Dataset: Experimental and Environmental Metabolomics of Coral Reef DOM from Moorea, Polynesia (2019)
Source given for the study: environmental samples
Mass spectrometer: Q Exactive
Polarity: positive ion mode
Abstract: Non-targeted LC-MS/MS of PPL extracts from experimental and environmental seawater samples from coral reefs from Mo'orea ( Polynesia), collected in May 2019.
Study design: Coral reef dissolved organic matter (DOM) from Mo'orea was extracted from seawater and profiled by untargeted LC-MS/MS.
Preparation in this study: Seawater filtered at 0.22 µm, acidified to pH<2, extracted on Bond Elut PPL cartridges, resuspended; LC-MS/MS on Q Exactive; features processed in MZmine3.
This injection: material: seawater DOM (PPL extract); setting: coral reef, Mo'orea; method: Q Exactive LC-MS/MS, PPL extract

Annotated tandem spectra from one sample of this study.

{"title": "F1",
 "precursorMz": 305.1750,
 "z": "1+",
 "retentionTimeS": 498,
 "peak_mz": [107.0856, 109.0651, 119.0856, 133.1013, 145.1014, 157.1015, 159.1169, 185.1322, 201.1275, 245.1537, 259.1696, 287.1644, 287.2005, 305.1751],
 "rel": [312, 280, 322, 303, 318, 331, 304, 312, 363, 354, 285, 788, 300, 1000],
 "annotation": ["C8H11+", "C7H9O+", "C9H11+", "C10H13+", "C11H13+", "C12H13+", "C12H15+", "C14H17+", "C14H17O+", "C16H21O2+ (loss of C2H4O2)", "C17H23O2+ (loss of CH2O2)", "C18H23O3+ (loss of H2O)", "", "C18H25O4+ (precursor)"]}
Annotation: Composition C18H25O4+; not identified further. Confidence 1.00.

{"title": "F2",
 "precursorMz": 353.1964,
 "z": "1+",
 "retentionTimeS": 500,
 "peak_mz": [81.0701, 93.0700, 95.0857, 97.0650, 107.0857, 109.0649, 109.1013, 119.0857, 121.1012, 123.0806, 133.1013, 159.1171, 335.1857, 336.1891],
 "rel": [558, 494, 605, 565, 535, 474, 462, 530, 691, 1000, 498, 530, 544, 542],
 "annotation": ["C6H9+", "C7H9+", "C7H11+", "C6H9O+", "C8H11+", "C7H9O+", "C8H13+", "C9H11+", "C9H13+", "C8H11O+", "C10H13+", "C12H15+", "C19H27O5+ (loss of H2O)", ""]}
Annotation: Composition C19H29O6+; not identified further. Confidence 0.96.

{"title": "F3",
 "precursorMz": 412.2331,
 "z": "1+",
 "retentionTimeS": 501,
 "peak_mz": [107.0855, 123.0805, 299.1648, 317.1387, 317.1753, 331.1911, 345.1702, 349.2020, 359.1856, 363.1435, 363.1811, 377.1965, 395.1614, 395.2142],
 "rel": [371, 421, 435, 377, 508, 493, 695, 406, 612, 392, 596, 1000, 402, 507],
 "annotation": ["C8H11+", "C8H11O+", "C19H23O3+", "C18H21O5+ (loss of C3H13NO2)", "C19H25O4+ (loss of C2H9NO3)", "C20H27O4+ (loss of CH7NO3)", "C20H25O5+ (loss of CH9NO2)", "C20H29O5+ (loss of CH5NO2)", "C21H27O5+ (loss of 2 H2O + NH3)", "", "C20H27O6+ (loss of CH7NO)", "C21H29O6+ (loss of H2O + NH3)", "", ""]}
Annotation: Likely formula C21H30O7 ([M+NH4]+, ion C21H34NO7+). Confidence 0.98.

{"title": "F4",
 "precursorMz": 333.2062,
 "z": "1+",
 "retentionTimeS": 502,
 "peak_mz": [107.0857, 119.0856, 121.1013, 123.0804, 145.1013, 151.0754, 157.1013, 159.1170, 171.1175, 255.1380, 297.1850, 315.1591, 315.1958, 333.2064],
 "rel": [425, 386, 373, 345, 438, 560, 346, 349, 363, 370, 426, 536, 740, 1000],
 "annotation": ["C8H11+", "C9H11+", "C9H13+", "C8H11O+", "C11H13+", "C9H11O2+", "C12H13+", "C12H15+", "C13H15+", "C17H19O2+ (loss of C3H10O2)", "C20H25O2+ (loss of 2 H2O)", "", "C20H27O3+ (loss of H2O)", "C20H29O4+ (precursor)"]}
Annotation: Composition C20H29O4+; not identified further. Confidence 1.00.

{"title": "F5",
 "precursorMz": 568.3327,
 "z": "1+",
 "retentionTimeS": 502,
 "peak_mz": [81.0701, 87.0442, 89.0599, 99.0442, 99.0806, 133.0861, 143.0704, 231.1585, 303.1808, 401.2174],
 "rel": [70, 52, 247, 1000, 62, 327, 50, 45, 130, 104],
 "annotation": ["C6H9+", "C4H7O2+", "C4H9O2+", "C5H7O2+", "C6H11O+", "C6H13O3+", "C7H11O3+", "C12H23O4+", "C15H27O6+", ""]}
Annotation: Likely formula C26H46O12 ([M+NH4]+, ion C26H50NO12+). Class: Carboxylic acids and derivatives. Confidence 0.97.

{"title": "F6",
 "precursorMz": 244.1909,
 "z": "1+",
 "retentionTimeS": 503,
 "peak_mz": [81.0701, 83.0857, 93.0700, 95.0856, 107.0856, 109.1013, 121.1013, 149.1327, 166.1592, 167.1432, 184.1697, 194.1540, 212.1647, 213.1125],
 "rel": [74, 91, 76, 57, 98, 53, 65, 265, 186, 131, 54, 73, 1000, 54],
 "annotation": ["C6H9+", "C6H11+", "C7H9+", "C7H11+", "C8H11+", "C8H13+", "C9H13+", "C11H17+ (loss of C2H9NO3)", "C11H20N+ (loss of C2H6O3)", "C11H19O+ (loss of C2H7NO2)", "C11H22NO+ (loss of C2H4O2)", "C12H20NO+ (loss of CH6O2)", "C12H22NO2+ (loss of CH4O)", ""]}
Annotation: Likely formula C13H25NO3 ([M+H]+, ion C13H26NO3+). Class: Fatty Acyls. Confidence 0.99.

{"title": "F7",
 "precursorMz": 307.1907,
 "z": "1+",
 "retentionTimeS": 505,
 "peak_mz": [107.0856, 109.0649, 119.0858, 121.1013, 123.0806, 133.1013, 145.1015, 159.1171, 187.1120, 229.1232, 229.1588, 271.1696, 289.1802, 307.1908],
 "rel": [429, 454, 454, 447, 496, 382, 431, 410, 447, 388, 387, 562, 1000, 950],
 "annotation": ["C8H11+", "C7H9O+", "C9H11+", "C9H13+", "C8H11O+", "C10H13+", "C11H13+", "C12H15+", "C13H15O+", "C15H17O2+ (loss of C3H10O2)", "C16H21O+ (loss of C2H6O3)", "C18H23O2+ (loss of 2 H2O)", "C18H25O3+ (loss of H2O)", "C18H27O4+ (precursor)"]}
Annotation: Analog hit: parthenolide | C=C1C(=O)OC2C1CCC(C)=CCCC1(C)OC21 | [M+H]+ | delta +58.0419 | +C3H6O. Likely C18H26O4, observed as [M+H]+. Treat the relationship as a lead only.

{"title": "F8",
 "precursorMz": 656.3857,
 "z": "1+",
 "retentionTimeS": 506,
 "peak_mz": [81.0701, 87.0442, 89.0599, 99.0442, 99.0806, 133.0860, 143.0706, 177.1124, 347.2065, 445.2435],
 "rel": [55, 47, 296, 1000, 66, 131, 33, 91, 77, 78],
 "annotation": ["C6H9+", "C4H7O2+", "C4H9O2+", "C5H7O2+", "C6H11O+", "C6H13O3+", "", "C8H17O4+", "C17H31O7+", ""]}
Annotation: Likely formula C30H54O14 ([M+NH4]+, ion C30H58NO14+). Class: Carboxylic acids and derivatives. Confidence 0.97.

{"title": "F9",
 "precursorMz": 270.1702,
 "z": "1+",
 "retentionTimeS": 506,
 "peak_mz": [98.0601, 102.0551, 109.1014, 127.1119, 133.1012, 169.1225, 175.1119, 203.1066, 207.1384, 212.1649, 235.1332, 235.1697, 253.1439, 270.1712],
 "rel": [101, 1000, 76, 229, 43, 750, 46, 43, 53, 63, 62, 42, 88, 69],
 "annotation": ["C5H8NO+", "C4H8NO2+", "C8H13+", "C8H15O+", "C10H13+", "C10H17O2+", "C12H15O+ (loss of C2H9NO3)", "C13H15O2+ (loss of CH9NO2)", "C13H19O2+ (loss of CH5NO2)", "C12H22NO2+ (loss of C2H2O2)", "C14H19O3+ (loss of H2O + NH3)", "", "C14H21O4+ (loss of NH3)", "C14H24NO4+ (precursor)"]}
Annotation: Composition C14H24NO4+; not identified further. Class: Carboxylic acids and derivatives. Confidence 1.00.

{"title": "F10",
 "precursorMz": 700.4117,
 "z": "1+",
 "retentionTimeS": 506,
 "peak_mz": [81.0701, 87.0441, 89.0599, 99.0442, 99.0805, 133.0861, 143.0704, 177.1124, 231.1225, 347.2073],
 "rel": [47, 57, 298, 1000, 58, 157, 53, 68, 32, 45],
 "annotation": ["C6H9+", "C4H7O2+", "C4H9O2+", "C5H7O2+", "C6H11O+", "C6H13O3+", "C7H11O3+", "C8H17O4+", "", "C17H31O7+"]}
Annotation: Likely formula C32H58O15 ([M+NH4]+, ion C32H62NO15+). Confidence 0.97.

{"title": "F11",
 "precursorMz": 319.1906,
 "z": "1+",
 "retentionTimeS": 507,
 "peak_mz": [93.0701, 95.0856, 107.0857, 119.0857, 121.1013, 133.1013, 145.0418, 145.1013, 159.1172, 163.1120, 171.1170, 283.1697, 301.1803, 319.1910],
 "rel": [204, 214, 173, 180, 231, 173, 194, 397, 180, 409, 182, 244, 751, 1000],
 "annotation": ["C7H9+", "C7H11+", "C8H11+", "C9H11+", "C9H13+", "C10H13+", "", "C11H13+", "C12H15+", "C11H15O+", "C13H15+", "C19H23O2+ (loss of 2 H2O)", "C19H25O3+ (loss of H2O)", "C19H27O4+ (precursor)"]}
Annotation: Composition C19H27O4+; not identified further. Confidence 1.00.

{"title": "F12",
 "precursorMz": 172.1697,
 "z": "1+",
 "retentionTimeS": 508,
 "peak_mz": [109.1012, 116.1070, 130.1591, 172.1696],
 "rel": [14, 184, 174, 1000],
 "annotation": ["C8H13+ (loss of C2H9NO)", "C6H14NO+ (loss of C4H8)", "C8H20N+ (loss of C2H2O)", "C10H22NO+ (precursor)"]}
Annotation: Likely formula C10H21NO ([M+H]+, ion C10H22NO+). Class: Carboxylic acids and derivatives. Confidence 0.98.
Candidates for C10H21NO [M+H]+, with the chance of each: N,N-Dibutylacetamide, CCCCN(CCCC)C(C)=O (17%); something else (83%)

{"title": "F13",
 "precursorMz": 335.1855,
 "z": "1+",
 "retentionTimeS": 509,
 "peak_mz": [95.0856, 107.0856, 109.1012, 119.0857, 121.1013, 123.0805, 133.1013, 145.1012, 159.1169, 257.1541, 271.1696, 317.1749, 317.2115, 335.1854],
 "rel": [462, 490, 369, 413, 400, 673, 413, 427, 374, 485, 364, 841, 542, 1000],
 "annotation": ["C7H11+", "C8H11+", "C8H13+", "C9H11+", "C9H13+", "C8H11O+", "C10H13+", "C11H13+", "C12H15+", "C17H21O2+ (loss of C2H6O3)", "C18H23O2+ (loss of CH2O2 + H2O)", "C19H25O4+ (loss of H2O)", "", "C19H27O5+ (precursor)"]}
Annotation: Composition C19H27O5+; not identified further. Confidence 1.00.

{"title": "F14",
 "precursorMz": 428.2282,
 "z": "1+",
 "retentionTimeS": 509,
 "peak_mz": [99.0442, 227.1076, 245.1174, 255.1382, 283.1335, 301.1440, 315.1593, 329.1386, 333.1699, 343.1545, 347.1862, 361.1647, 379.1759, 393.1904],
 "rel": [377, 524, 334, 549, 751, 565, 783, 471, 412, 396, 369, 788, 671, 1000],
 "annotation": ["C5H7O2+", "C15H15O2+", "", "", "C18H19O3+", "C18H21O4+", "C19H23O4+", "C19H21O5+ (loss of C2H13NO3)", "C19H25O5+ (loss of C2H9NO3)", "C20H23O5+ (loss of CH11NO3)", "C20H27O5+ (loss of CH7NO3)", "C20H25O6+ (loss of CH9NO2)", "C20H27O7+ (loss of CH7NO)", "C21H29O7+ (loss of H2O + NH3)"]}
Annotation: Likely formula C21H30O8 ([M+NH4]+, ion C21H34NO8+). Confidence 0.98.

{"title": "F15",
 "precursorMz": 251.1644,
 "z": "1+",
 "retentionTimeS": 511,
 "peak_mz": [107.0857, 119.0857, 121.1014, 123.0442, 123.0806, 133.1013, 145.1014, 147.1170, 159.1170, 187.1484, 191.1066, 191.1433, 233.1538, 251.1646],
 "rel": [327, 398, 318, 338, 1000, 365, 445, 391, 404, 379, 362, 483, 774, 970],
 "annotation": ["C8H11+", "C9H11+", "C9H13+", "C7H7O2+", "C8H11O+", "C10H13+", "C11H13+", "C11H15+", "C12H15+ (loss of C3H8O3)", "C14H19+ (loss of CH2O2 + H2O)", "C12H15O2+ (loss of C3H8O)", "C13H19O+ (loss of C2H4O2)", "C15H21O2+ (loss of H2O)", "C15H23O3+ (precursor)"]}
Annotation: Likely formula C15H22O3 ([M+H]+, ion C15H23O3+). Confidence 0.79.

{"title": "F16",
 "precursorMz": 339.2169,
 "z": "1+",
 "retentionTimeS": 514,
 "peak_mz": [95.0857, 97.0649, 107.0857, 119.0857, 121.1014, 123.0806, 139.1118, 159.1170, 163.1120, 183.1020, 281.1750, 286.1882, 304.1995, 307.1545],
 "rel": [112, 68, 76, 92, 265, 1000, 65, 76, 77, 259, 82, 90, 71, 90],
 "annotation": ["C7H11+", "C6H9O+", "C8H11+", "C9H11+", "C9H13+", "C8H11O+", "C9H15O+", "C12H15+", "C11H15O+", "C10H15O3+", "C16H25O4+ (loss of C3H6O)", "", "", ""]}
Annotation: Composition C19H31O5+; not identified further. Confidence 1.00.

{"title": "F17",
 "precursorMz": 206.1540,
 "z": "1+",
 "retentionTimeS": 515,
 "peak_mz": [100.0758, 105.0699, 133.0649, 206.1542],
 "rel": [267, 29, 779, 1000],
 "annotation": ["C5H10NO+", "", "C9H9O+ (loss of C4H11N)", "C13H20NO+ (precursor)"]}
Annotation: Likely formula C13H19NO ([M+H]+, ion C13H20NO+). Class: Benzene and substituted derivatives. Confidence 0.99.

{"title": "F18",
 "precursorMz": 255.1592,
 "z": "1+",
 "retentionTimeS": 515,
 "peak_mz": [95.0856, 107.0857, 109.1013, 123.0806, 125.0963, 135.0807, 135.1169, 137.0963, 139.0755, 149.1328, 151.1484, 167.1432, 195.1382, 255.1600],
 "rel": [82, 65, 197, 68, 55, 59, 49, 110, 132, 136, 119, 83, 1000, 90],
 "annotation": ["C7H11+", "C8H11+", "C8H13+", "C8H11O+", "C8H13O+", "C9H11O+", "C10H15+", "C9H13O+", "C8H11O2+", "C11H17+", "C11H19+", "C11H19O+ (loss of C3H4O3)", "C12H19O2+ (loss of C2H4O2)", "C14H23O4+ (precursor)"]}
Annotation: Composition C14H23O4+; not identified further. Confidence 0.99.

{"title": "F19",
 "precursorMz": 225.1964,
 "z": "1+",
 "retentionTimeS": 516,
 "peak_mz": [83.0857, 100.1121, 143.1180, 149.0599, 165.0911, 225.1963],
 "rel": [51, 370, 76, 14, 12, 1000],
 "annotation": ["C6H11+ from *C1CCCCC1", "C6H14N+ from *NC1CCCCC1", "C7H15N2O+ from *NC(=O)NC1CCCCC1", "", "", "C13H25N2O+ (precursor)"]}
Annotation: Dicyclohexylurea, O=C(NC1CCCCC1)NC1CCCCC1; C13H24N2O, [M+H]+. No standard was run. Class: Organic carbonic acids and derivatives. Confidence 0.97.
Candidates for C13H24N2O [M+H]+, with the chance of each: Dicyclohexylurea, O=C(NC1CCCCC1)NC1CCCCC1 (97%); something else (3%)

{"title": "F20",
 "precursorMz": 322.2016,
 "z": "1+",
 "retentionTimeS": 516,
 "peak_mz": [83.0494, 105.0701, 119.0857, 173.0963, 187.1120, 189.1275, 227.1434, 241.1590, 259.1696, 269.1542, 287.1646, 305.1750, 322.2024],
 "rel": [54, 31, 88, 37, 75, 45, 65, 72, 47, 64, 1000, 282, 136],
 "annotation": ["", "C8H9+", "C9H11+", "", "C13H15O+", "C13H17O+", "C16H19O+ (loss of C2H9NO3)", "C17H21O+ (loss of CH7NO3)", "C17H23O2+ (loss of CH5NO2)", "C18H21O2+ (loss of 2 H2O + NH3)", "C18H23O3+ (loss of H2O + NH3)", "C18H25O4+ (loss of NH3)", "C18H28NO4+ (precursor)"]}
Annotation: Level 3: related to the [M+NH4]+ ion of Psilostachyin B, C=C1C(=O)OC2C1CCC(C)=C1CCC(=O)OC12C, with +C3H6 (+42.0470 Da). That gives C18H24O4 ([M+NH4]+). The link is tentative.

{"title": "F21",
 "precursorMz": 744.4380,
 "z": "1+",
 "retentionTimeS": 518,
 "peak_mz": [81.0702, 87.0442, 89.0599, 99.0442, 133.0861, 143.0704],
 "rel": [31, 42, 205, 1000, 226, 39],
 "annotation": ["", "C4H7O2+", "C4H9O2+", "C5H7O2+", "C6H13O3+", ""]}
Annotation: Likely formula C34H62O16 ([M+NH4]+, ion C34H66NO16+). Confidence 0.99.

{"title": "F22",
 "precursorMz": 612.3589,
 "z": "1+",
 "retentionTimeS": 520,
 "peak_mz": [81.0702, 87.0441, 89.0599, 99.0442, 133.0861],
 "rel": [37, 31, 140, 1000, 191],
 "annotation": ["", "", "C4H9O2+", "C5H7O2+", "C6H13O3+"]}
Annotation: Likely formula C28H50O13 ([M+NH4]+, ion C28H54NO13+). Confidence 0.96.

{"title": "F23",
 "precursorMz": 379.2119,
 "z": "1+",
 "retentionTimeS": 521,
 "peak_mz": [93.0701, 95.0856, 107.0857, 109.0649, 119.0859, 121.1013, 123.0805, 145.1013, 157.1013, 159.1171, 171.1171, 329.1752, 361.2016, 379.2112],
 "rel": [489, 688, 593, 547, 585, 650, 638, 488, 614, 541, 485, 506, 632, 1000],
 "annotation": ["C7H9+", "C7H11+", "C8H11+", "C7H9O+", "C9H11+", "C9H13+", "C8H11O+", "C11H13+", "C12H13+", "C12H15+", "C13H15+", "C20H25O4+ (loss of CH6O2)", "C21H29O5+ (loss of H2O)", "C21H31O6+ (precursor)"]}
Annotation: Likely formula C21H30O6 ([M+H]+, ion C21H31O6+). Confidence 0.86.

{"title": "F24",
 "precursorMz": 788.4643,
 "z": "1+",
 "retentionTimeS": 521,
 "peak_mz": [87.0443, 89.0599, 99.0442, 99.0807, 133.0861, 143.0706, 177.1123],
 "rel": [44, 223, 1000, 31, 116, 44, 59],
 "annotation": ["C4H7O2+", "C4H9O2+", "C5H7O2+", "", "C6H13O3+", "C7H11O3+", "C8H17O4+"]}
Annotation: Likely formula C36H66O17 ([M+NH4]+, ion C36H70NO17+). Confidence 0.95.

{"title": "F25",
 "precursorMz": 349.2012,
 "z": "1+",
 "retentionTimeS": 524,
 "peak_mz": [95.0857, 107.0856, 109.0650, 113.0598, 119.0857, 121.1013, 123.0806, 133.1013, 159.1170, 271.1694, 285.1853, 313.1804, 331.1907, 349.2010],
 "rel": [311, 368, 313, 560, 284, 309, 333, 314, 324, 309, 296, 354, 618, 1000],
 "annotation": ["C7H11+", "C8H11+", "C7H9O+", "C6H9O2+", "C9H11+", "C9H13+", "C8H11O+", "C10H13+", "C12H15+", "C18H23O2+ (loss of C2H6O3)", "C19H25O2+ (loss of CH2O2 + H2O)", "C20H25O3+ (loss of 2 H2O)", "C20H27O4+ (loss of H2O)", "C20H29O5+ (precursor)"]}
Annotation: Composition C20H29O5+; not identified further. Confidence 1.00.

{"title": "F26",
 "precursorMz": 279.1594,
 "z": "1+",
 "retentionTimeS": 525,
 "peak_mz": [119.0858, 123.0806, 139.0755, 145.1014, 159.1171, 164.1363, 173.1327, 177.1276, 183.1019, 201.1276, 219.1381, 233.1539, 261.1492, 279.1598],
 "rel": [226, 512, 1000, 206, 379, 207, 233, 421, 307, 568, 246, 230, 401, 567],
 "annotation": ["C9H11+", "C8H11O+", "C8H11O2+", "C11H13+", "C12H15+", "", "C13H17+", "C12H17O+", "C10H15O3+ (loss of C6H8O)", "C14H17O+ (loss of C2H6O3)", "C14H19O2+ (loss of C2H4O2)", "C15H21O2+ (loss of CH2O2)", "C16H21O3+ (loss of H2O)", "C16H23O4+ (precursor)"]}
Annotation: Composition C16H23O4+; not identified further. Confidence 1.00.

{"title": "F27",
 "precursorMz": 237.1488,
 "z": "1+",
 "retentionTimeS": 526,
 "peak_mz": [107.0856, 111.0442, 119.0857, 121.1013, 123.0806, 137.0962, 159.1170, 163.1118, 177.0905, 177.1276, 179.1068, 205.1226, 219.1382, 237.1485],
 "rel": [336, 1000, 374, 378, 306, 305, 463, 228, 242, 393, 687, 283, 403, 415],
 "annotation": ["C8H11+", "C6H7O2+", "C9H11+", "C9H13+", "C8H11O+", "C9H13O+", "C12H15+ (loss of C2H6O3)", "C11H15O+ (loss of C3H6O2)", "C11H13O2+ (loss of C3H8O)", "C12H17O+ (loss of C2H4O2)", "C11H15O2+ (loss of C3H6O)", "", "C14H19O2+ (loss of H2O)", "C14H21O3+ (precursor)"]}
Annotation: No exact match. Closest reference: Walleminone, C=C1CC(O)C(O)C(C)C(=O)CC2C1CC2(C)C ([M+H-H2O]+ 235.1693), shifted by +1.9793 (+O -CH2). That gives C14H21O3+. The scaffold is a hypothesis.

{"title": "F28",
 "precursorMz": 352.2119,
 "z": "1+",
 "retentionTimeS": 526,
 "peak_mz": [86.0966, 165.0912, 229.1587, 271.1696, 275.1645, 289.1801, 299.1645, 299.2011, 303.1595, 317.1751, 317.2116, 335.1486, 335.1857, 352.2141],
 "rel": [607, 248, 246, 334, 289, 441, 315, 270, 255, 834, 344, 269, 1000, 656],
 "annotation": ["", "C10H13O2+", "C16H21O+", "C18H23O2+ (loss of CH7NO3)", "C17H23O3+ (loss of C2H7NO2)", "C18H25O3+ (loss of CH5NO2)", "C19H23O3+ (loss of 2 H2O + NH3)", "", "C18H23O4+ (loss of CH7NO)", "C19H25O4+ (loss of H2O + NH3)", "", "", "C19H27O5+ (loss of NH3)", "C19H30NO5+ (precursor)"]}
Annotation: Composition C19H30NO5+; not identified further. Confidence 1.00.

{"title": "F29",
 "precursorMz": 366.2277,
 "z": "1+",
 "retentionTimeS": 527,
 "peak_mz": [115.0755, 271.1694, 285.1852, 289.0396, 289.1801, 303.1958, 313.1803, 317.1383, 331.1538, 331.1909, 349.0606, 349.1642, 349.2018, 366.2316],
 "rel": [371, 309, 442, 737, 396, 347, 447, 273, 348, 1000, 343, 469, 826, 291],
 "annotation": ["C6H11O2+", "C18H23O2+ (loss of C2H9NO3)", "C19H25O2+ (loss of CH7NO3)", "", "C18H25O3+ (loss of C2H7NO2)", "C19H27O3+ (loss of CH5NO2)", "C20H25O3+ (loss of 2 H2O + NH3)", "", "", "C20H27O4+ (loss of H2O + NH3)", "", "", "C20H29O5+ (loss of NH3)", "C20H32NO5+ (precursor)"]}
Annotation: Likely formula C20H28O5 ([M+NH4]+, ion C20H32NO5+). Confidence 0.95.

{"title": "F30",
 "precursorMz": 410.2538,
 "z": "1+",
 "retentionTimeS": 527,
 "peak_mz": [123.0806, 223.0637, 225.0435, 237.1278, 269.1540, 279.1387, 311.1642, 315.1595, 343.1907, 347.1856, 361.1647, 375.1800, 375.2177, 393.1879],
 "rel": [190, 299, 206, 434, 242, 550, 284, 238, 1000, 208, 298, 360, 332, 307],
 "annotation": ["C8H11O+", "", "", "", "", "C19H19O2+", "C20H23O3+ (loss of C2H13NO3)", "C19H23O4+ (loss of C3H13NO2)", "C21H27O4+ (loss of CH9NO2)", "C20H27O5+ (loss of C2H9NO)", "", "", "C22H31O5+ (loss of H2O + NH3)", ""]}
Annotation: Likely formula C22H32O6 ([M+NH4]+, ion C22H36NO6+). Confidence 0.98.

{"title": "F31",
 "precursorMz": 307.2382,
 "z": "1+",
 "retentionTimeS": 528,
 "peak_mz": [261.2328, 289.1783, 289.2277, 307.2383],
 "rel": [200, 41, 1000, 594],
 "annotation": ["C17H29N2+ (loss of CH2O2)", "", "C18H29N2O+ (loss of H2O)", "C18H31N2O2+ (precursor)"]}
Annotation: Likely formula C18H30N2O2 ([M+H]+, ion C18H31N2O2+). Confidence 0.72.

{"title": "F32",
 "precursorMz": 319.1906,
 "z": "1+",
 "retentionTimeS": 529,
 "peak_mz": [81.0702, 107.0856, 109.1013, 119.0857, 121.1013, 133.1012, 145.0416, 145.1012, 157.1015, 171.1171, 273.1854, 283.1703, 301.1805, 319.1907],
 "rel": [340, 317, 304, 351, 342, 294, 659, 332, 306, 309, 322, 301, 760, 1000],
 "annotation": ["C6H9+", "C8H11+", "C8H13+", "C9H11+", "C9H13+", "C10H13+", "", "C11H13+", "C12H13+", "C13H15+", "C18H25O2+ (loss of CH2O2)", "C19H23O2+ (loss of 2 H2O)", "C19H25O3+ (loss of H2O)", "C19H27O4+ (precursor)"]}
Annotation: Composition C19H27O4+; not identified further. Confidence 1.00.

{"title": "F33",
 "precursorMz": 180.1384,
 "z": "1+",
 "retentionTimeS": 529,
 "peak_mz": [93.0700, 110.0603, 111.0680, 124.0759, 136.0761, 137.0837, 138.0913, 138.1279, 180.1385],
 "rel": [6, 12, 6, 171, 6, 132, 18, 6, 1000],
 "annotation": ["", "C6H8NO+ (loss of C5H10)", "", "C7H10NO+ (loss of C4H8)", "", "C8H11NO+•", "C8H12NO+ (loss of C3H6)", "", "C11H18NO+ (precursor)"]}
Annotation: Composition C11H18NO+; not identified further. Confidence 1.00.
